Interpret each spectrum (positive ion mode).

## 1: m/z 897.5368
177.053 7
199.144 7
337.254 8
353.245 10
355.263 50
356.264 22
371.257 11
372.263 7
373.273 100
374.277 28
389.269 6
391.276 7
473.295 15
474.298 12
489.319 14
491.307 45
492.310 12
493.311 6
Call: No annotation. Observed at 304 s.

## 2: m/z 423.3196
93.072 27
107.087 25 C8H11+
114.092 100 C6H12NO+
115.088 47 C5H11N2O+
131.086 51 C10H11+
131.117 55 C6H15N2O+
145.062 22 C5H9N2O3+
145.102 51 C11H13+
147.080 22 C10H11O+
157.099 37
159.114 34 C7H15N2O2+
173.132 27 C13H17+
175.109 27 C7H15N2O3+
187.112 35 C13H15O+
229.193 41 C12H25N2O2+
257.187 85 C13H25N2O3+
353.245 47 C19H33N2O4+ (loss of C5H10)
371.252 27
Call: Level 4: C24H42N2O4 | [M+H]+. Observed at 317 s.

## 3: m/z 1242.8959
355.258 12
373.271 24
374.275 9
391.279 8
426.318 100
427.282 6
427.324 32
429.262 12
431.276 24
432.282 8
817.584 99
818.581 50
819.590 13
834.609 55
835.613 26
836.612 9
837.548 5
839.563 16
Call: No confident match or formula. Observed at 324 s.

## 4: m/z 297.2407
79.059 19
81.072 37
91.056 25
93.071 32 C7H9+
95.086 100 C7H11+
97.066 11 C6H9O+
105.072 21
107.085 14 C8H11+
109.101 22 C8H13+
110.105 7
111.080 12 C7H11O+
119.085 24 C9H11+
120.086 9
121.095 13
131.082 11
133.101 13 C10H13+
145.102 17 C11H13+
173.132 13
Call: The ion is C18H33O3+. Observed at 349 s.

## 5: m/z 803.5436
309.256 1
355.260 3
356.269 1
373.276 4 C24H37O3+
374.273 4
391.284 10
392.286 5
393.288 2
413.264 100 C24H38NaO4+
414.268 26
415.272 2
431.274 4
432.276 1
Call: The ion is C48H76NaO8+. Class: Steroids and steroid derivatives. Observed at 352 s.

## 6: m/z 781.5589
145.104 4
215.177 5
259.168 3
309.257 32 C23H33+
310.261 9
327.264 3
337.253 10 C24H33O+
355.260 67
356.266 17
357.266 4
373.272 100 C24H37O3+
374.280 16
375.275 4
389.214 3
391.247 10 C23H35O5+
391.281 37
392.286 14
393.255 3
Call: The ion is C48H77O8+. Class: Steroids and steroid derivatives. Observed at 354 s.

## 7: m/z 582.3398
127.085 2
128.051 3
133.104 2
145.106 2
146.060 100 C9H8NO+
147.065 13
148.121 2
155.077 2
159.114 3
174.055 44 C10H8NO2+
175.057 5
192.065 52 C10H10NO3+
193.067 6
240.099 2
320.243 2
337.250 3
355.261 5 C24H35O2+
413.266 3
Call: C34H48NO7+; most likely C34H47NO7 as [M+H]+. No structure assigned. Observed at 356 s.
Possible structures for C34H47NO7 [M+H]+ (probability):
  CC(CCC(=O)O)C1CCC2C3C(O)CC4CC(OC(=O)CC5C(=O)Nc6ccccc65)CCC4(C)C3CC(O)C12C (in silico) (0.17)
  something else (0.83)

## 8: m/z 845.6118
285.242 12 C17H33O3+
287.170 10
315.165 9 C12H27O9+
337.245 28
355.259 20
369.278 100 C25H37O2+
370.279 18
371.282 9
387.287 82 C25H39O3+
388.288 24
405.294 30
408.256 12
411.247 10
424.236 8
426.258 19
456.250 9
480.252 24
734.411 9
Call: The ion is C50H85O10+. Observed at 359 s.

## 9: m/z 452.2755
95.087 6
98.984 5 H4O4P+
104.107 14 C5H14NO+
125.000 6 C2H6O4P+
133.104 5
135.115 16
147.120 5
151.154 5
161.128 5
163.112 5 C11H15O+
173.130 6
184.075 19 C12H10NO+
280.263 16 C18H34NO+
281.263 6
289.211 6
311.257 100 C19H35O3+
312.259 22
399.334 5
Call: The ion is C21H43NO7P+. Observed at 369 s.

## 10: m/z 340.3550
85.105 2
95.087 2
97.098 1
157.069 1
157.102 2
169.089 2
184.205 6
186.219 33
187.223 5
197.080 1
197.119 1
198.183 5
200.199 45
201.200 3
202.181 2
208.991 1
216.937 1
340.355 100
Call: Not annotated. Observed at 381 s.

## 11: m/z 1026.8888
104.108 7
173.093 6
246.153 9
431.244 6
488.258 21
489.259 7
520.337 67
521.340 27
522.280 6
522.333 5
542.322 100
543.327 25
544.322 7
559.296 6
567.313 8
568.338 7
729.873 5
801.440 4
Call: No annotation. Observed at 383 s.

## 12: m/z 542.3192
86.098 6 C5H12N+
104.108 49 C5H14NO+
105.111 3
125.002 3
146.982 24 C2H5NaO4P+
176.990 1
184.073 100
185.074 3
258.109 4
337.272 14
338.277 3
359.254 2
439.218 3
483.246 94 C23H41NaO7P+ (loss of C3H9N)
484.250 25
485.251 4
526.327 2
542.321 7 C26H50NNaO7P+ (precursor)
Call: The ion is C26H50NNaO7P+. Co-elutes with scan 11, which gives this ion as a fragment: possibly formed in the source. Observed at 384 s.

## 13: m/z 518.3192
86.098 9 C5H12N+
95.087 3
104.108 24 C5H14NO+
109.102 4 C8H13+
125.000 10
146.981 99 C2H5NaO4P+
147.986 2
164.991 4
184.073 100
185.075 4
240.097 3
257.245 5
258.109 2
313.272 64 C19H37O3+
314.275 14
459.246 17 C21H41NaO7P+ (loss of C3H9N)
460.254 4
518.321 3 C24H50NNaO7P+ (precursor)
Call: The ion is C24H50NNaO7P+. Class: Glycerophospholipids. Observed at 390 s.

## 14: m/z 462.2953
93.072 9
95.085 10 C7H11+
98.984 14 H4O4P+
107.087 8 C8H11+
109.104 9
121.102 7 C9H13+
135.119 7
145.103 4
155.011 10 C3H8O5P+
175.151 6
178.154 5
180.172 8
290.283 100 C20H36N+
291.284 20
308.294 58 C20H38NO+
309.296 8
388.255 9
444.289 6 C23H43NO5P+ (loss of H2O)
Call: The ion is C23H45NO6P+. Observed at 391 s.

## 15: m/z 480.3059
86.098 9 C5H12N+
98.985 9 H4O4P+
104.108 67 C5H14NO+
105.112 3
121.100 2
125.001 30 C2H6O4P+
135.118 4 C10H15+
166.061 3
181.023 7
184.073 100 C5H15NO4P+
185.076 3
240.100 5 C8H19NO5P+
247.240 3
308.294 8 C20H38NO+
309.304 3
339.286 40
340.290 10
421.211 2
Call: The ion is C23H47NO7P+. Observed at 405 s.

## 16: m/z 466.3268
84.083 5
93.071 6 C7H9+
95.087 5
97.096 4
98.984 28 H4O4P+
109.100 5 C8H13+
124.017 6
149.098 12
155.011 39 C3H8O5P+
173.018 6
189.127 6 C13H17O+
292.300 100 C20H38N+
293.303 26
296.295 13 C19H38NO+
310.308 31
327.289 31 C20H39O3+
328.288 6 C19H38NO3+
427.286 6
Call: C23H49NO6P+; most likely C23H48NO6P as [M+H]+. No structure assigned. Class: Glycerophospholipids. Observed at 410 s.

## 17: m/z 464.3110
84.081 2
95.087 3
98.985 5 H4O4P+
109.103 2
123.116 1
138.128 1
142.026 1
149.096 2
155.010 7 C3H8O5P+
292.298 100 C20H38N+
293.301 19
294.310 2
310.309 26 C20H40NO+
311.311 5
390.272 6
391.278 1
446.303 2
464.308 4
Call: C23H47NO6P+; most likely C23H46NO6P as [M+H]+. No structure assigned. Class: Glycerophospholipids. Observed at 412 s.
Possible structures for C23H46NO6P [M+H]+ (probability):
  CCCCCC=CCC=CCCCCCCCCNCCOP(=O)(O)OCC(O)CO (in silico) (0.14)
  something else (0.86)

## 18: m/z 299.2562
77.038 12 C6H5+
79.056 18 C6H7+
81.072 47
91.055 53 C7H7+
92.058 12
93.070 69 C7H9+
95.086 100 C7H11+
97.066 19 C6H9O+
105.070 64 C8H9+
107.086 57 C8H11+
109.102 66 C8H13+
119.086 50 C9H11+
121.100 32
133.102 38 C10H13+
135.118 36 C10H15+
147.114 19
149.131 13
161.134 12
Call: The ion is C18H35O3+. Observed at 416 s.

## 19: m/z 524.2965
95.085 5 C7H11+
97.101 8 C7H13+
104.107 23 C5H14NO+
105.114 5
109.102 5 C8H13+
124.999 10 C2H6O4P+
135.113 7
155.013 15
165.092 5 C10H13O2+
173.019 9
184.072 100 C5H15NO4P+
185.078 6
265.253 6 C18H33O+
337.272 23 C21H37O3+
338.277 10
339.284 64
340.294 8
445.276 5 C23H42O6P+ (loss of CH5NO3)
Call: Lipid LPS 18:1 (C24H46NO9P, [M+H]+); chains and positions are not fixed. Observed at 418 s.

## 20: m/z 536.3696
86.097 10 C5H12N+
104.107 41 C5H14NO+
105.110 3
109.100 4
110.072 2
119.077 3
125.005 6
139.060 2
142.936 2
179.099 3
184.073 100 C5H15NO4P+
185.076 6
195.108 2
399.282 3
518.321 2
534.312 3
534.355 3
536.365 4
Call: Fragments are those of a lysophosphatidylcholine. Mass fits LPC 19:1, C27H54NO7P, as [M+H]+. Observed at 423 s.

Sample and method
Organism: Mus musculus
Acquired on: maXis 4G
Sample metadata: extract: methanol-water (7:3); treatment: vehicle; material: caecum
Title: Bile acids gavage experiment
Keywords: bile acids, mice
Accession: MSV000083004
